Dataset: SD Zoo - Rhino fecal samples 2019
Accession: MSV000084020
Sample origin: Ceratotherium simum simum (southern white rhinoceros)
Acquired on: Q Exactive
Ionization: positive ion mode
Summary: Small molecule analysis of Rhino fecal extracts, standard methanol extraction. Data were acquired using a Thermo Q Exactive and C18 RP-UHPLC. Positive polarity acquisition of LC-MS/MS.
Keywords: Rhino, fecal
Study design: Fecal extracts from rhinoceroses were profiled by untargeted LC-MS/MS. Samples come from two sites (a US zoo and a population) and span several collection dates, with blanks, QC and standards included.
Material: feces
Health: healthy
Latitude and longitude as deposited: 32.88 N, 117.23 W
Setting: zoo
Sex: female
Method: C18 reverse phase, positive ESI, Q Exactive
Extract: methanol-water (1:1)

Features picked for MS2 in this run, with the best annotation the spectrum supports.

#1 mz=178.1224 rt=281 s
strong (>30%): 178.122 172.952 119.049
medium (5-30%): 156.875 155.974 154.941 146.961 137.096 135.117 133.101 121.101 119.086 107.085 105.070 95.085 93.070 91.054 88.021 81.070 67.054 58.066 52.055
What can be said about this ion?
Composition C11H16NO+; not identified further.
Annotated peaks: m/z 178.122 precursor; m/z 137.096 C9H13O+; m/z 135.117 C10H15+; m/z 133.101 C10H13+; m/z 121.101 C9H13+; m/z 119.086 C9H11+; m/z 119.049 C8H7O+; m/z 107.085 C8H11+; m/z 105.070 C8H9+; m/z 95.085 C7H11+; m/z 93.070 C7H9+; m/z 91.054 C7H7+; m/z 81.070 C6H9+; m/z 67.054 C5H7+; m/z 58.066 C3H8N+
Chance of each structure for C11H16NO [M]+: (2-formylphenyl)methyl-trimethylazanium, C[N+](C)(C)Cc1ccccc1C=O: 0.26; trimethyl(phenacyl)azanium, C[N+](C)(C)CC(=O)c1ccccc1: 0.03; not listed: 0.71

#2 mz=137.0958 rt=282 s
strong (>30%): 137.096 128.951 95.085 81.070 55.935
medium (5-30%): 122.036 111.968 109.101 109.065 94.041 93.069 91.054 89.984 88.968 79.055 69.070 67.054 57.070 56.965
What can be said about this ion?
Composition C9H13O+; not identified further.
Annotated peaks: m/z 137.096 precursor; m/z 109.101 C8H13+; m/z 109.065 C7H9O+; m/z 95.085 C7H11+; m/z 94.041 C6H6O+•; m/z 93.069 C7H9+; m/z 91.054 C7H7+; m/z 81.070 C6H9+; m/z 79.055 C6H7+; m/z 69.070 C5H9+; m/z 67.054 C5H7+; m/z 57.070 C4H9+

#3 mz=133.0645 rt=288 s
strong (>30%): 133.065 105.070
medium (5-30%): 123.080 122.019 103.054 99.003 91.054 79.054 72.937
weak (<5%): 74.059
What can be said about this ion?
Composition C9H9O+; not identified further.
Annotated peaks: m/z 133.065 precursor; m/z 105.070 C8H9+; m/z 103.054 C8H7+; m/z 91.054 C7H7+; m/z 79.054 C6H7+

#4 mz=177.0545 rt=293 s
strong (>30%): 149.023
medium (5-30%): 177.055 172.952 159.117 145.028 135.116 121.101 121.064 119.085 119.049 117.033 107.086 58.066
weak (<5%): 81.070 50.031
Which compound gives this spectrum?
Composition C10H9O3+; not identified further.
Annotated peaks: m/z 177.055 precursor; m/z 149.023 C8H5O3+; m/z 145.028 C9H5O2+; m/z 119.049 C8H7O+; m/z 117.033 C8H5O+
Chance of each structure for C10H10O4 [M+H-H2O]+: Monoethyl phthalate, CCOC(=O)c1ccccc1C(=O)O: 0.29; not listed: 0.71

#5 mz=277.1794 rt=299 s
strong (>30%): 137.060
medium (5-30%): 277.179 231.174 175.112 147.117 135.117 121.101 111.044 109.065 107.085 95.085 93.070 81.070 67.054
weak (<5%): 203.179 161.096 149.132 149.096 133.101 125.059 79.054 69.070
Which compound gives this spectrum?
Composition C17H25O3+; not identified further.
Annotated peaks: m/z 277.179 precursor; m/z 231.174 C16H23O+; m/z 203.179 C15H23+; m/z 175.112 C12H15O+; m/z 161.096 C11H13O+; m/z 147.117 C11H15+; m/z 137.060 C8H9O2+; m/z 135.117 C10H15+; m/z 121.101 C9H13+; m/z 111.044 C6H7O2+; m/z 109.065 C7H9O+; m/z 107.085 C8H11+; m/z 95.085 C7H11+; m/z 93.070 C7H9+; m/z 81.070 C6H9+; m/z 79.054 C6H7+; m/z 67.054 C5H7+

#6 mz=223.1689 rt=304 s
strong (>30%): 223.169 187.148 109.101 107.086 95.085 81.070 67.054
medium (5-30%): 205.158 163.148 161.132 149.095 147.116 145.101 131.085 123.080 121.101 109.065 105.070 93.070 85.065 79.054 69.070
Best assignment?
Composition C14H23O2+; not identified further.
Annotated peaks: m/z 223.169 precursor; m/z 205.158 C14H21O+; m/z 187.148 C14H19+; m/z 163.148 C12H19+; m/z 161.132 C12H17+; m/z 149.095 C10H13O+; m/z 147.116 C11H15+; m/z 145.101 C11H13+; m/z 123.080 C8H11O+; m/z 121.101 C9H13+; m/z 109.101 C8H13+; m/z 109.065 C7H9O+; m/z 107.086 C8H11+; m/z 105.070 C8H9+; m/z 95.085 C7H11+; m/z 93.070 C7H9+; m/z 85.065 C5H9O+; m/z 81.070 C6H9+; m/z 79.054 C6H7+; m/z 69.070 C5H9+; m/z 67.054 C5H7+

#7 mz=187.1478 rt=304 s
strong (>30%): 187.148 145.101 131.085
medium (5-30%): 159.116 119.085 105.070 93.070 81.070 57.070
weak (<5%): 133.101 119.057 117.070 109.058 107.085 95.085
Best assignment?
Composition C14H19+; not identified further.
Annotated peaks: m/z 187.148 precursor; m/z 159.116 C12H15+; m/z 145.101 C11H13+; m/z 133.101 C10H13+; m/z 131.085 C10H11+; m/z 119.085 C9H11+; m/z 117.070 C9H9+; m/z 107.085 C8H11+; m/z 105.070 C8H9+; m/z 95.085 C7H11+; m/z 93.070 C7H9+; m/z 81.070 C6H9+; m/z 57.070 C4H9+

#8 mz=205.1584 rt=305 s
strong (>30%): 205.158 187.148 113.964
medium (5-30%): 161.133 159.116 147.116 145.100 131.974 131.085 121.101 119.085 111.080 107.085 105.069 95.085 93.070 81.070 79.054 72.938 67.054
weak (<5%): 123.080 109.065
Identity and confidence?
Composition C14H21O+; not identified further.
Annotated peaks: m/z 205.158 precursor; m/z 187.148 C14H19+; m/z 161.133 C12H17+; m/z 159.116 C12H15+; m/z 147.116 C11H15+; m/z 145.100 C11H13+; m/z 131.085 C10H11+; m/z 123.080 C8H11O+; m/z 121.101 C9H13+; m/z 119.085 C9H11+; m/z 111.080 C7H11O+; m/z 109.065 C7H9O+; m/z 107.085 C8H11+; m/z 105.069 C8H9+; m/z 95.085 C7H11+; m/z 93.070 C7H9+; m/z 81.070 C6H9+; m/z 79.054 C6H7+; m/z 67.054 C5H7+
